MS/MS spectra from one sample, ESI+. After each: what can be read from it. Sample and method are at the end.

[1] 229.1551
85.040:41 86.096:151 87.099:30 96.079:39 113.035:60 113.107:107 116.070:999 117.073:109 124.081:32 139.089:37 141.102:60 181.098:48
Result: The ion is C11H21N2O3+. May be an in-source fragment. Eluted at 113 s.
Annotated peaks: m/z 85.040 C3H5N2O+ (loss of C8H16O2); m/z 86.096 C5H12N+ (loss of C6H9NO3); m/z 113.035 C4H5N2O2+ (loss of C7H16O); m/z 113.107 C6H13N2+ (loss of C5H8O3); m/z 116.070 C5H10NO2+ (loss of C6H11NO); m/z 141.102 C7H13N2O+ (loss of C4H8O2); m/z 181.098 C9H13N2O2+ (loss of C2H8O)

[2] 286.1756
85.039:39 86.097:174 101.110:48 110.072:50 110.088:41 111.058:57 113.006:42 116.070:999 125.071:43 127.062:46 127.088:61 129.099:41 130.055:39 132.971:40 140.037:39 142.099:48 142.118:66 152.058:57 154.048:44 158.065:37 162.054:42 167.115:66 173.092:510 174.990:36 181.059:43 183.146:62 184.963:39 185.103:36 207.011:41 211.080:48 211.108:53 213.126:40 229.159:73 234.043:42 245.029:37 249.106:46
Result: Likely formula C13H23N3O4 ([M+H]+, ion C13H24N3O4+). Class: Carboxylic acids and derivatives. Eluted at 114 s.
Ranked candidates for C13H23N3O4 [M+H]+: CC(C)CC(N)C(=O)NCC(=O)N1CCCC1C(=O)O (29%); Ile-Gly-Pro, CCC(C)C(N)C(=O)NCC(=O)N1CCCC1C(=O)O (28%); none of these (43%)
Annotated peaks: m/z 86.097 C5H12N+; m/z 110.072 C5H8N3+ (loss of C8H16O4); m/z 116.070 C5H10NO2+ (loss of C8H14N2O2); m/z 125.071 C6H9N2O+ (loss of C7H15NO3); m/z 127.088 C6H11N2O+ (loss of C7H13NO3); m/z 142.099 C6H12N3O+ (loss of C7H12O3); m/z 173.092 C7H13N2O3+ (loss of C6H11NO); m/z 211.108 C10H15N2O3+ (loss of C3H9NO)

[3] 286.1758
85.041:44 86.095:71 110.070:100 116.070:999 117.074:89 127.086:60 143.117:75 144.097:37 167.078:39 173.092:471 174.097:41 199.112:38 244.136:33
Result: Likely formula C13H23N3O4 ([M+H]+, ion C13H24N3O4+). Class: Carboxylic acids and derivatives. Eluted at 140 s.
Ranked candidates for C13H23N3O4 [M+H]+: CC(C)CC(N)C(=O)NCC(=O)N1CCCC1C(=O)O (22%); Ile-Gly-Pro, CCC(C)C(N)C(=O)NCC(=O)N1CCCC1C(=O)O (18%); Gly-Leu-Pro, CC(C)CC(NC(=O)CN)C(=O)N1CCCC1C(=O)O (6%); Gly-Ile-Pro, CCC(C)C(NC(=O)CN)C(=O)N1CCCC1C(=O)O (5%); none of these (49%)
Annotated peaks: m/z 85.041 C3H5N2O+; m/z 86.095 C5H12N+; m/z 110.070 C5H8N3+ (loss of C8H16O4); m/z 116.070 C5H10NO2+ (loss of C8H14N2O2); m/z 127.086 C6H11N2O+ (loss of C7H13NO3); m/z 143.117 C7H15N2O+ (loss of C6H9NO3); m/z 173.092 C7H13N2O3+ (loss of C6H11NO)

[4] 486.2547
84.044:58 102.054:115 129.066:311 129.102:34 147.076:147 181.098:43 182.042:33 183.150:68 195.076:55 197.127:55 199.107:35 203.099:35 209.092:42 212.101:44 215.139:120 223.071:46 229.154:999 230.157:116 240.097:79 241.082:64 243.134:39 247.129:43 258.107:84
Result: The ion is C21H36N5O8+. Eluted at 146 s.
Annotated peaks: m/z 84.044 C4H6NO+; m/z 102.054 C4H8NO2+; m/z 129.066 C5H9N2O2+; m/z 147.076 C5H11N2O3+; m/z 181.098 C9H13N2O2+; m/z 183.150 C10H19N2O+; m/z 195.076 C9H11N2O3+; m/z 197.127 C10H17N2O2+; m/z 209.092 C10H13N2O3+; m/z 215.139 C10H19N2O3+; m/z 223.071 C10H11N2O4+; m/z 229.154 C11H21N2O3+; m/z 240.097 C10H14N3O4+; m/z 241.082 C10H13N2O5+; m/z 247.129 C10H19N2O5+

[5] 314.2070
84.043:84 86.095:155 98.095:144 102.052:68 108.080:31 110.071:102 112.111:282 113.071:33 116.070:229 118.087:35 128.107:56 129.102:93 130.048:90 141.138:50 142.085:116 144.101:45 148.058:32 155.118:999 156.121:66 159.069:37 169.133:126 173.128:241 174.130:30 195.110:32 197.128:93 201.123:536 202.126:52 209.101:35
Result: The ion is C15H28N3O4+. Eluted at 172 s.
Annotated peaks: m/z 84.043 C4H6NO+; m/z 86.095 C5H12N+; m/z 98.095 C6H12N+; m/z 110.071 C5H8N3+; m/z 112.111 C7H14N+; m/z 116.070 C5H10NO2+ (loss of C10H18N2O2); m/z 128.107 C7H14NO+ (loss of C8H14N2O3); m/z 129.102 C6H13N2O+ (loss of C9H15NO3); m/z 130.048 C5H8NO3+ (loss of C10H20N2O); m/z 141.138 C8H17N2+ (loss of C7H11NO4); m/z 142.085 C7H12NO2+ (loss of C8H16N2O2); m/z 144.101 C7H14NO2+ (loss of C8H14N2O2); m/z 155.118 C8H15N2O+ (loss of C7H13NO3); m/z 169.133 C9H17N2O+ (loss of C6H11NO3); m/z 173.128 C8H17N2O2+ (loss of C7H11NO2); m/z 197.128 C10H17N2O2+ (loss of C5H11NO2); m/z 201.123 C9H17N2O3+ (loss of C6H11NO)

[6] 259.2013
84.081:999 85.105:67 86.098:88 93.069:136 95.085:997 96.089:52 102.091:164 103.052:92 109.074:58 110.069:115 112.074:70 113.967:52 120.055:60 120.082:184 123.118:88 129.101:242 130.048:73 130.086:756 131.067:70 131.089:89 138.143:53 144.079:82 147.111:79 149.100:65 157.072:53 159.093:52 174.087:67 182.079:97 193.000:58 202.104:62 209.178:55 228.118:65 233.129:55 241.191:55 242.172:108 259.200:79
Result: Likely formula C13H26N2O3 ([M+H]+, ion C13H27N2O3+). Eluted at 186 s.
Ranked candidates for C13H26N2O3 [M+H]+: 2-amino-6-(heptanoylamino)hexanoic acid, CCCCCCC(=O)NCCCCC(N)C(=O)O (in silico) (5%); 6-amino-2-(heptanoylamino)hexanoic acid, CCCCCCC(=O)NC(CCCCN)C(=O)O (in silico) (5%); 6-amino-2-(4,4-dimethylpentanoylamino)hexanoic acid, CC(C)(C)CCC(=O)NC(CCCCN)C(=O)O (4%); none of these (86%)
Annotated peaks: m/z 84.081 C5H10N+ (loss of C8H17NO3); m/z 86.098 C5H12N+ (loss of C8H15NO3); m/z 93.069 C7H9+ (loss of C6H18N2O3); m/z 95.085 C7H11+ (loss of C6H16N2O3); m/z 102.091 C5H12NO+ (loss of C8H15NO2); m/z 103.052 C3H7N2O2+ (loss of C10H20O); m/z 120.082 C8H10N+ (loss of C5H17NO3); m/z 123.118 C9H15+ (loss of C4H12N2O3); m/z 129.101 C6H13N2O+ (loss of C7H14O2); m/z 130.086 C6H12NO2+ (loss of C7H15NO); m/z 147.111 C6H15N2O2+ (loss of C7H12O); m/z 241.191 C13H25N2O2+ (loss of H2O); m/z 259.200 C13H27N2O3+ precursor

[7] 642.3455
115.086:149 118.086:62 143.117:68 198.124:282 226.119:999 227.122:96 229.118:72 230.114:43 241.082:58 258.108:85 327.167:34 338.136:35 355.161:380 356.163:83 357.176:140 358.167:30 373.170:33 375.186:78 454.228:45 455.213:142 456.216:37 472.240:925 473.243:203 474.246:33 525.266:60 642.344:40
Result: Likely formula C28H47N7O10 ([M+H]+, ion C28H48N7O10+). Eluted at 189 s.
Ranked candidates for C28H47N7O10 [M+H]+: CCC(C)C(NC(=O)CN)C(=O)N1CCCC1C(=O)NC(CCC(N)=O)C(=O)NC(CCC(=O)O)C(=O)NC(C(=O)O)C(C)C (in silico) (10%); none of these (90%)
Annotated peaks: m/z 115.086 C5H11N2O+; m/z 118.086 C5H12NO2+; m/z 143.117 C7H15N2O+; m/z 198.124 C9H16N3O2+; m/z 226.119 C10H16N3O3+; m/z 642.344 C28H48N7O10+ precursor

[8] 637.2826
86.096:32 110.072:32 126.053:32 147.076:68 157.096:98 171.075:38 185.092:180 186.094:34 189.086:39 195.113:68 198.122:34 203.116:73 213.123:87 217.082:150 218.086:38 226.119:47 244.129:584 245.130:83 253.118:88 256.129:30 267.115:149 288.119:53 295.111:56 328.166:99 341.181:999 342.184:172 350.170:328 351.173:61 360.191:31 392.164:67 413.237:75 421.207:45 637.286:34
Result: Likely formula C28H40N6O11 ([M+H]+, ion C28H41N6O11+). Class: Polypeptides. Eluted at 189 s.
Annotated peaks: m/z 147.076 C5H11N2O3+; m/z 157.096 C7H13N2O2+; m/z 185.092 C8H13N2O3+; m/z 195.113 C10H15N2O2+; m/z 213.123 C10H17N2O3+; m/z 226.119 C10H16N3O3+; m/z 244.129 C10H18N3O4+; m/z 288.119 C11H18N3O6+; m/z 637.286 C28H41N6O11+ precursor

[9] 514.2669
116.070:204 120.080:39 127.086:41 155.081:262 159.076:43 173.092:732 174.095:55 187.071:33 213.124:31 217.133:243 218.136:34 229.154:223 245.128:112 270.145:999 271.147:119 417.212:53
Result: Likely formula C26H35N5O6 ([M+H]+, ion C26H36N5O6+). Eluted at 192 s.
Ranked candidates for C26H35N5O6 [M+H]+: O=C(NC(Cc1ccccc1)C(=O)N1CCCC1C(=O)NCC(=O)N1CCCC1C(=O)O)C1CCCN1 (in silico) (22%); none of these (78%)
Annotated peaks: m/z 116.070 C5H10NO2+; m/z 127.086 C6H11N2O+; m/z 155.081 C7H11N2O2+; m/z 159.076 C6H11N2O3+; m/z 173.092 C7H13N2O3+; m/z 217.133 C13H17N2O+; m/z 229.154 C11H21N2O3+; m/z 245.128 C14H17N2O2+; m/z 270.145 C12H20N3O4+; m/z 417.212 C21H29N4O5+ (loss of C5H7NO)

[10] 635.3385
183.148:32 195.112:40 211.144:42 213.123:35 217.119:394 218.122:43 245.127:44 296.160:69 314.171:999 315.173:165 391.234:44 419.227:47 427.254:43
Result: Likely formula C30H46N6O9 ([M+H]+, ion C30H47N6O9+). Eluted at 194 s.
Ranked candidates for C30H46N6O9 [M+H]+: CC(C)CC(NC(=O)C1CCCN1C(=O)C1CCC(=O)N1)C(=O)N1CCCC1C(=O)N1CCCC1C(=O)NC(C(=O)O)C(C)O (in silico) (13%); CCC(C)C(NC(=O)C1CCCN1C(=O)C1CCC(=O)N1)C(=O)N1CCCC1C(=O)N1CCCC1C(=O)NC(C(=O)O)C(C)O (in silico) (3%); none of these (84%)
Annotated peaks: m/z 195.112 C10H15N2O2+; m/z 211.144 C11H19N2O2+

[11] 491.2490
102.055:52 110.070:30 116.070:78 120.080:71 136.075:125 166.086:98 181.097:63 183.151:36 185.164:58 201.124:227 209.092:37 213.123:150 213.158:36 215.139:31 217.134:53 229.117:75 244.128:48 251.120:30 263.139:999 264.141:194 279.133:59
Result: Likely formula C24H34N4O7 ([M+H]+, ion C24H35N4O7+). Class: Carboxylic acids and derivatives. Eluted at 196 s.
Ranked candidates for C24H34N4O7 [M+H]+: CCC(C)C(NC(=O)C(N)CC(=O)O)C(=O)N1CCCC1C(=O)NC(Cc1ccccc1)C(=O)O (14%); CC(C)C(NC(=O)C(N)CCC(=O)O)C(=O)N1CCCC1C(=O)NC(Cc1ccccc1)C(=O)O (in silico) (12%); none of these (74%)
Annotated peaks: m/z 102.055 C4H8NO2+; m/z 116.070 C5H10NO2+; m/z 120.080 C8H10N+; m/z 136.075 C8H10NO+; m/z 166.086 C9H12NO2+; m/z 181.097 C9H13N2O2+; m/z 185.164 C10H21N2O+; m/z 201.124 C9H17N2O3+; m/z 213.123 C10H17N2O3+; m/z 217.134 C13H17N2O+; m/z 244.128 C10H18N3O4+; m/z 263.139 C14H19N2O3+

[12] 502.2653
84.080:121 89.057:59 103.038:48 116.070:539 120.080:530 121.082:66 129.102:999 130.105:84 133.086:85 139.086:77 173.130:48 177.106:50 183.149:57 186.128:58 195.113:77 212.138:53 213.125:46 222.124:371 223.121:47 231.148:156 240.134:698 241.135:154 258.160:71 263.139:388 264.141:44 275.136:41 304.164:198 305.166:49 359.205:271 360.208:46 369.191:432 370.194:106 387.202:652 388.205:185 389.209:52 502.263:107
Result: Likely formula C25H35N5O6 ([M+H]+, ion C25H36N5O6+). Eluted at 198 s.
Ranked candidates for C25H35N5O6 [M+H]+: NCCCCC(NC(=O)C1CCC(=O)N1)C(=O)NC(Cc1ccccc1)C(=O)N1CCCC1C(=O)O (in silico) (20%); none of these (80%)
Annotated peaks: m/z 84.080 C5H10N+; m/z 103.038 C4H7O3+; m/z 116.070 C5H10NO2+; m/z 120.080 C8H10N+; m/z 129.102 C6H13N2O+; m/z 139.086 C7H11N2O+; m/z 173.130 C8H17N2O2+; m/z 183.149 C10H19N2O+; m/z 186.128 C13H16N+; m/z 195.113 C10H15N2O2+; m/z 213.125 C10H17N2O3+; m/z 222.124 C11H16N3O2+; m/z 231.148 C14H19N2O+; m/z 240.134 C11H18N3O3+; m/z 258.160 C15H20N3O+; m/z 263.139 C14H19N2O3+; m/z 369.191 C20H25N4O3+ (loss of C5H11NO3); m/z 387.202 C20H27N4O4+ (loss of C5H9NO2); m/z 502.263 C25H36N5O6+ precursor

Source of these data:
Source given for the study: environmental samples
Instrument: maXis
Preparation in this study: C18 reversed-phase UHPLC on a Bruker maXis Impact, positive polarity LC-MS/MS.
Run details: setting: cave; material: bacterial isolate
Data set: Cave Bacteria Metabolic Profiling
